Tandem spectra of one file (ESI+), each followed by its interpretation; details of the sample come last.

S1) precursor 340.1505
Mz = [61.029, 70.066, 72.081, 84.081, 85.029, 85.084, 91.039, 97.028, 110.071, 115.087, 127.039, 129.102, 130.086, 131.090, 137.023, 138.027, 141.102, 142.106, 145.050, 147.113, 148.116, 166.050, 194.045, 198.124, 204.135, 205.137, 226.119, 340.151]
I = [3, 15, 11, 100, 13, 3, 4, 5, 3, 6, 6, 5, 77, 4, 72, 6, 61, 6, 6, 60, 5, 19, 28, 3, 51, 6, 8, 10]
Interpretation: C15H22N3O6+; most likely C15H21N3O6 as [M+H]+. No structure assigned. Class: Carboxylic acids and derivatives. Retention time: 36 s.
Chance of each structure for C15H21N3O6 [M+H]+: NC(CCCCNC(=O)CNC(=O)c1cccc(O)c1O)C(=O)O (in silico) (0.19); not listed (0.81)
Peak assignments: 70.066: C4H8N+; 72.081: C4H10N+; 84.081: C5H10N+; 85.029: C4H5O2+; 91.039: C3H7O3+; 97.028: C5H5O2+; 115.087: C5H11N2O+; 127.039: C6H7O3+; 129.102: C6H13N2O+; 130.086: C6H12NO2+; 137.023: C7H5O3+; 141.102: C7H13N2O+; 145.050: C6H9O4+; 147.113: C6H15N2O2+; 166.050: C8H8NO3+; 194.045: C9H8NO4+; 204.135: C8H18N3O3+; 226.119: C10H16N3O3+; 340.151: C15H22N3O6+ (precursor)

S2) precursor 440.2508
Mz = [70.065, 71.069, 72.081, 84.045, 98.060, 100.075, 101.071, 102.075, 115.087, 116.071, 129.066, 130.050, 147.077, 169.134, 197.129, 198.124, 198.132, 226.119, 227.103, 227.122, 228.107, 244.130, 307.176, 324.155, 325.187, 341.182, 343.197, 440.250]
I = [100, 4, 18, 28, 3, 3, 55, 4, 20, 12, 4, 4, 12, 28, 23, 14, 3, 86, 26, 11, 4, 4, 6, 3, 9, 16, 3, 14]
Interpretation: C20H34N5O6+; most likely C20H33N5O6 as [M+H]+. No structure assigned. Retention time: 40 s.
Chance of each structure for C20H33N5O6 [M+H]+: CC(C)C(N)C(=O)N1CCCC1C(=O)NC(CCC(N)=O)C(=O)N1CCCC1C(=O)O (in silico) (0.20); not listed (0.80)
Peak assignments: 70.065: C4H8N+; 72.081: C4H10N+; 84.045: C4H6NO+; 101.071: C4H9N2O+; 115.087: C5H11N2O+; 116.071: C5H10NO2+; 147.077: C5H11N2O3+; 169.134: C9H17N2O+; 197.129: C10H17N2O2+; 198.124: C9H16N3O2+; 226.119: C10H16N3O3+; 227.103: C10H15N2O4+; 244.130: C10H18N3O4+; 307.176: C15H23N4O3+; 325.187: C15H25N4O4+; 341.182: C15H25N4O5+ (C5H9NO lost); 440.250: C20H34N5O6+ (precursor)

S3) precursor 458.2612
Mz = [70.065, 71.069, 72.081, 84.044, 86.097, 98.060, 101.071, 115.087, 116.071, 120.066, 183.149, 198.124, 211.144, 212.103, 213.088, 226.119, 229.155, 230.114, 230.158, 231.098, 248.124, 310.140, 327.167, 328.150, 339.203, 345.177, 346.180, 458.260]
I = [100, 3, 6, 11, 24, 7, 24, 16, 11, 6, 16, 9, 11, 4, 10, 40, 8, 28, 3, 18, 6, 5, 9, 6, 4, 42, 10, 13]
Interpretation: C20H36N5O7+; most likely C20H35N5O7 as [M+H]+. No structure assigned. Class: Polypeptides. Retention time: 37 s.
Peak assignments: 70.065: C4H8N+; 72.081: C4H10N+; 84.044: C4H6NO+; 86.097: C5H12N+; 98.060: C5H8NO+; 101.071: C4H9N2O+; 115.087: C5H11N2O+; 116.071: C5H10NO2+; 120.066: C4H10NO3+; 183.149: C10H19N2O+; 198.124: C9H16N3O2+; 211.144: C11H19N2O2+; 212.103: C9H14N3O3+; 213.088: C9H13N2O4+; 226.119: C10H16N3O3+; 229.155: C11H21N2O3+; 230.114: C9H16N3O4+; 231.098: C9H15N2O5+; 248.124: C9H18N3O5+; 310.140: C14H20N3O5+; 327.167: C14H23N4O5+; 328.150: C14H22N3O6+; 339.203: C16H27N4O4+; 345.177: C14H25N4O6+; 458.260: C20H36N5O7+ (precursor)

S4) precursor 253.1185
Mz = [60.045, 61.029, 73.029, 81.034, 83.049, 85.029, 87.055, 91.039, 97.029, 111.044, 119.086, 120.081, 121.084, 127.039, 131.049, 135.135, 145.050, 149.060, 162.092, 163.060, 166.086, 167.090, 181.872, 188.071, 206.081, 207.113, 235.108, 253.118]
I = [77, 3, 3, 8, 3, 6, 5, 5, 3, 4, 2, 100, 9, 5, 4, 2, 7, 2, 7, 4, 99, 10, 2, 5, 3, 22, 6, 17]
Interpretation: Level 3: C12H16N2O4 | [M+H]+ | Ser-phe or isomer | NC(CO)C(=O)NC(Cc1ccccc1)C(=O)O. Compound class: Organic acids and derivatives > Carboxylic acids and derivatives. Retention time: 41 s.
Peak assignments: 60.045: C2H6NO+; 85.029: C4H5O2+; 87.055: C3H7N2O+; 120.081: C8H10N+; 131.049: C9H7O+; 149.060: C9H9O2+; 162.092: C10H12NO+ (C2H5NO3 lost); 166.086: C9H12NO2+ (C3H5NO2 lost); 207.113: C11H15N2O2+ (CH2O2 lost); 235.108: C12H15N2O3+ (H2O lost); 253.118: C12H17N2O4+ (precursor)

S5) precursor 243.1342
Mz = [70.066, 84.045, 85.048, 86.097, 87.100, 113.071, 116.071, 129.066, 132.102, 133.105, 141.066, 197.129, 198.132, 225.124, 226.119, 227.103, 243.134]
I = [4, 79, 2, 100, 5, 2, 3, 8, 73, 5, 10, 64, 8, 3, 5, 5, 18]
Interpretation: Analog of Pyroglutamylvaline (CC(C)C(NC(=O)C1CCC(=O)N1)C(=O)O); mass difference +14.0157, +CH2. (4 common, 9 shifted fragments) Formula C11H18N2O4, [M+H]+. Most simply one more CH2 (methylated form or homolog), position undetermined. Treat the relationship as a lead only. Retention time: 35 s.
Peak assignments: 70.066: C4H8N+; 84.045: C4H6NO+; 86.097: C5H12N+; 116.071: C5H10NO2+; 129.066: C5H9N2O2+; 132.102: C6H14NO2+; 197.129: C10H17N2O2+ (CH2O2 lost); 225.124: C11H17N2O3+ (H2O lost); 243.134: C11H19N2O4+ (precursor)

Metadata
Source: Homo sapiens
Acquired on: Q Exactive
Study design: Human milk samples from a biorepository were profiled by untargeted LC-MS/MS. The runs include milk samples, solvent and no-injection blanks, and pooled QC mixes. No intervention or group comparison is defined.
Material: human milk
Repository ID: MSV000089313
